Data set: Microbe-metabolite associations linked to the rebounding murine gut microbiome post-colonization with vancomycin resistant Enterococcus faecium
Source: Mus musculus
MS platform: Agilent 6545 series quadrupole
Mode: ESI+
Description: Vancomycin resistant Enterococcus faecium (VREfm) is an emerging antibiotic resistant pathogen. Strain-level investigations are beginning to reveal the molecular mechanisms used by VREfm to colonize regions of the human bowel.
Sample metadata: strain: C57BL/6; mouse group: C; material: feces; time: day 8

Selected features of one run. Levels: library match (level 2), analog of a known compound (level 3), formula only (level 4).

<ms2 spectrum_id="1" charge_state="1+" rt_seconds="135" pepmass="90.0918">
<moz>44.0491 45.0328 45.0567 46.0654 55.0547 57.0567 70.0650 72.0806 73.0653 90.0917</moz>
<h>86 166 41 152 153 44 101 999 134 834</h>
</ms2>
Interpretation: Ion formula C4H12NO+; adduct and structure open. Likely class: Organonitrogen compounds.
Peak assignments: 90.0917 C4H12NO+ precursor; 73.0653 C4H9O+ (NH3 lost); 72.0806 C4H10N+ (H2O lost); 55.0547 C4H7+ (H2O + NH3 lost); 46.0654 C2H8N+ (C2H4O lost); 45.0328 C2H5O+ (C2H7N lost); 44.0491 C2H6N+ (C2H6O lost)

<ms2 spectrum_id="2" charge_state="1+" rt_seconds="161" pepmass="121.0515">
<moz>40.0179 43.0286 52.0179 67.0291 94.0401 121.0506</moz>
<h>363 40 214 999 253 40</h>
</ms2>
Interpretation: [M+H]+ of Purine (C5H4N4); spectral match. c1ncc2nc[nH]c2n1. Class: Organoheterocyclic compounds > Imidazopyrimidines.
Peak assignments: 121.0506 C5H5N4+ precursor; 94.0401 C4H4N3+ (HCN lost); 67.0291 C3H3N2+ (C2H2N2 lost); 52.0179 C3H2N+ (C2H3N3 lost); 40.0179 C2H2N+ (C3H3N3 lost)

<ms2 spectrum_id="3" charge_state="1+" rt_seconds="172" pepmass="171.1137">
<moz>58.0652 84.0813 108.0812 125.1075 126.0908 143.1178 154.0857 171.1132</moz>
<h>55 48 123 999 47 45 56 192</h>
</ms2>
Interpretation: Ion C8H15N2O2+, likely [M+H]+ of C8H14N2O2; structure open. Likely class: Carboxylic acids and derivatives.
Peak assignments: 171.1132 C8H15N2O2+ precursor; 154.0857 C8H12NO2+ (NH3 lost); 143.1178 C7H15N2O+ (CO lost); 126.0908 C7H12NO+ (CH3NO lost); 125.1075 C7H13N2+ (CH2O2 lost); 108.0812 C7H10N+ (CH5NO2 lost); 84.0813 C5H10N+ (C3H5NO2 lost); 58.0652 C3H8N+ (C5H7NO2 lost)

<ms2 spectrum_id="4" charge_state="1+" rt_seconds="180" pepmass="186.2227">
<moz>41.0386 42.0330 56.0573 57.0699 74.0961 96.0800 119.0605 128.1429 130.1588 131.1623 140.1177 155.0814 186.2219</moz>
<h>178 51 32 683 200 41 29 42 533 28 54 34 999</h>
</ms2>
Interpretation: Ion formula C12H28N+; adduct and structure open. Likely class: Organonitrogen compounds.
Peak assignments: 186.2219 C12H28N+ precursor; 130.1588 C8H20N+ (C4H8 lost); 128.1429 C8H18N+ (C4H10 lost); 74.0961 C4H12N+ (C8H16 lost); 57.0699 C4H9+ (C8H19N lost); 41.0386 C3H5+ (C9H23N lost)

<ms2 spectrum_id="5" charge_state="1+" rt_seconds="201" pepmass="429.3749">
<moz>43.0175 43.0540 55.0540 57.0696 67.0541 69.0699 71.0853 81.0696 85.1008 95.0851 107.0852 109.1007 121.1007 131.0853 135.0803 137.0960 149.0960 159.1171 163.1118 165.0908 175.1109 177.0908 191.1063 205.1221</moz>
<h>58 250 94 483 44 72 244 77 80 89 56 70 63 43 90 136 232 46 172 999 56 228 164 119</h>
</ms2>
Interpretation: Ion formula C29H49O2+; adduct and structure open. Likely class: Prenol lipids.
Peak assignments: 205.1221 C13H17O2+; 191.1063 C12H15O2+; 177.0908 C11H13O2+; 175.1109 C12H15O+; 165.0908 C10H13O2+; 163.1118 C11H15O+; 159.1171 C12H15+; 149.0960 C10H13O+; 137.0960 C9H13O+; 135.0803 C9H11O+; 131.0853 C10H11+; 121.1007 C9H13+; 109.1007 C8H13+; 107.0852 C8H11+; 95.0851 C7H11+; 85.1008 C6H13+; 81.0696 C6H9+; 71.0853 C5H11+; 69.0699 C5H9+; 67.0541 C5H7+; 57.0696 C4H9+; 55.0540 C4H7+; 43.0540 C3H7+; 43.0175 C2H3O+
Chance of each structure for C29H48O2 [M+H]+: Cc1c(C)c2c(c(C)c1O)CCC(C)(C=CCC(C)CCCC(C)CCCC(C)C)O2 (0.26); something else (0.74)

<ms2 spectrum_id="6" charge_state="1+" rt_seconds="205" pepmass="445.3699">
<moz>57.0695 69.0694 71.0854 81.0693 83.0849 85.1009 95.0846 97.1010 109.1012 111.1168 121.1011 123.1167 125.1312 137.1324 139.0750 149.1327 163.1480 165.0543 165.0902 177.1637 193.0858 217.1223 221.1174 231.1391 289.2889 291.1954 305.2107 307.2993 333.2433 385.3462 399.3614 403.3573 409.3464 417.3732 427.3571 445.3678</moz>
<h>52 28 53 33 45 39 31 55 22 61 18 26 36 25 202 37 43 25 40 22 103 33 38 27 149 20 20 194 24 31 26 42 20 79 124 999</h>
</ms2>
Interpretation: Ion formula C29H49O3+; adduct and structure open.
Peak assignments: 445.3678 C29H49O3+ precursor; 427.3571 C29H47O2+ (H2O lost); 417.3732 C28H49O2+ (CO lost); 409.3464 C29H45O+ (2 H2O lost); 403.3573 C27H47O2+ (C2H2O lost); 399.3614 C28H47O+ (CH2O2 lost); 385.3462 C27H45O+ (C2H4O2 lost); 307.2993 C21H39O+ (C8H10O2 lost); 305.2107 C19H29O3+ (C10H20 lost); 291.1954 C18H27O3+ (C11H22 lost); 289.2889 C21H37+ (C8H12O3 lost); 221.1174 C13H17O3+; 217.1223 C14H17O2+; 193.0858 C11H13O3+; 177.1637 C13H21+; 165.0902 C10H13O2+; 165.0543 C9H9O3+; 163.1480 C12H19+; 149.1327 C11H17+; 139.0750 C8H11O2+; 137.1324 C10H17+; 123.1167 C9H15+; 121.1011 C9H13+; 111.1168 C8H15+; 109.1012 C8H13+; 97.1010 C7H13+; 95.0846 C7H11+; 85.1009 C6H13+; 83.0849 C6H11+; 81.0693 C6H9+; 71.0854 C5H11+; 69.0694 C5H9+; 57.0695 C4H9+

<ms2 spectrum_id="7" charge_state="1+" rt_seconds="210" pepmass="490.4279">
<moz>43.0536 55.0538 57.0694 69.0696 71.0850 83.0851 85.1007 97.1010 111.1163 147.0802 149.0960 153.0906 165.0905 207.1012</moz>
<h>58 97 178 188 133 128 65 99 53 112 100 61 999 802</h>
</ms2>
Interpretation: [M+NH4]+ of alpha-TOCHOPHERYL ACETATE (C31H52O3); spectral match. CC1(CCCC(C)CCCC(C)CCCC(C)C)CCc2c(C)c(OC(C)=O)c(C)c(C)c2O1 Chain, branch and double-bond positions are not determined. (Lipids and lipid-like molecules / Prenol lipids).
Peak assignments: 207.1012 C12H15O3+; 165.0905 C10H13O2+; 153.0906 C9H13O2+; 149.0960 C10H13O+; 147.0802 C10H11O+; 111.1163 C8H15+; 97.1010 C7H13+; 85.1007 C6H13+; 83.0851 C6H11+; 71.0850 C5H11+; 69.0696 C5H9+; 57.0694 C4H9+; 55.0538 C4H7+

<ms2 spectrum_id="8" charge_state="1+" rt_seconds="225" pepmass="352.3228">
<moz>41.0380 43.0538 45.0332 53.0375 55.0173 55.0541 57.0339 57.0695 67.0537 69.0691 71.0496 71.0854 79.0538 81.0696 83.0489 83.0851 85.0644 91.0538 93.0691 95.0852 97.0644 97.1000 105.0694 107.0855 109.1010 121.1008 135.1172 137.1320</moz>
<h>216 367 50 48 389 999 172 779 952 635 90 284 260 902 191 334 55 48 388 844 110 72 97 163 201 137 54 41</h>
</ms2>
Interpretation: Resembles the [M+NH4]+ spectrum of N-(2-methylpropyl)octadeca-2,4,12-trienamide (CCCCCC=CCCCCCCC=CC=CC(O)=NCC(C)C, m/z 351.3370); the precursor differs by +O -HN. Ion C22H42NO2+, neutral C22H38O2. Reads as NH replaced by O (such as amide to acid). The formula is firmer than the structure.
Peak assignments: 121.1008 C9H13+; 109.1010 C8H13+; 107.0855 C8H11+; 105.0694 C8H9+; 97.0644 C6H9O+; 95.0852 C7H11+; 93.0691 C7H9+; 91.0538 C7H7+; 85.0644 C5H9O+; 83.0851 C6H11+; 83.0489 C5H7O+; 81.0696 C6H9+; 79.0538 C6H7+; 71.0854 C5H11+; 71.0496 C4H7O+; 69.0691 C5H9+; 67.0537 C5H7+; 57.0695 C4H9+; 57.0339 C3H5O+; 55.0541 C4H7+; 55.0173 C3H3O+

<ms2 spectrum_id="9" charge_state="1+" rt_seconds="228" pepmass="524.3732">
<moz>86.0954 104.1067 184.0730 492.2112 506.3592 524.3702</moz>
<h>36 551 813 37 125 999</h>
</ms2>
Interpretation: Fragments are those of a lysophosphatidylcholine. Mass fits LPC 18:0, C26H54NO7P, as [M+H]+.
Peak assignments: 524.3702 C26H55NO7P+ precursor; 506.3592 C26H53NO6P+ (H2O lost); 184.0730 C5H15NO4P+; 104.1067 C5H14NO+; 86.0954 C5H12N+

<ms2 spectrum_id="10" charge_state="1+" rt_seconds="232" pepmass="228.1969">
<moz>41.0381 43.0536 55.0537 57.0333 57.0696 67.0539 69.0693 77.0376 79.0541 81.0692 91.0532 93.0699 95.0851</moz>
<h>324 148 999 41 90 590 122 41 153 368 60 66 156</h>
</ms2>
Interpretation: Ion formula C13H26NO2+; adduct and structure open.
Peak assignments: 95.0851 C7H11+ (C6H15NO2 lost); 93.0699 C7H9+ (C6H17NO2 lost); 91.0532 C7H7+ (C6H19NO2 lost); 81.0692 C6H9+ (C7H17NO2 lost); 79.0541 C6H7+ (C7H19NO2 lost); 77.0376 C6H5+ (C7H21NO2 lost); 69.0693 C5H9+ (C8H17NO2 lost); 67.0539 C5H7+ (C8H19NO2 lost); 57.0696 C4H9+ (C9H17NO2 lost); 57.0333 C3H5O+ (C10H21NO lost); 55.0537 C4H7+ (C9H19NO2 lost); 43.0536 C3H7+ (C10H19NO2 lost); 41.0381 C3H5+ (C10H21NO2 lost)

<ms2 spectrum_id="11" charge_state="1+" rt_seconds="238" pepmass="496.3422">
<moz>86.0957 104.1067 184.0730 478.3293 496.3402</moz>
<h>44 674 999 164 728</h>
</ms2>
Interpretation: LPC 16:0, C24H50NO7P, [M+H]+; lysophosphatidylcholine by its class-specific fragments.
Peak assignments: 496.3402 C24H51NO7P+ precursor; 478.3293 C24H49NO6P+ (H2O lost); 184.0730 C5H15NO4P+; 104.1067 C5H14NO+; 86.0957 C5H12N+

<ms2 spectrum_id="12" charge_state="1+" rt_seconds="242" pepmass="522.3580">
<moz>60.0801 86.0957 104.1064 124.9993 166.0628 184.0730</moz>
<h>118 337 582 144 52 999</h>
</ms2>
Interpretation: Level 3: LPC 18:1 | C26H52NO7P | [M+H]+.
Peak assignments: 184.0730 C5H15NO4P+; 166.0628 C5H13NO3P+; 124.9993 C2H6O4P+; 104.1064 C5H14NO+; 86.0957 C5H12N+; 60.0801 C3H10N+
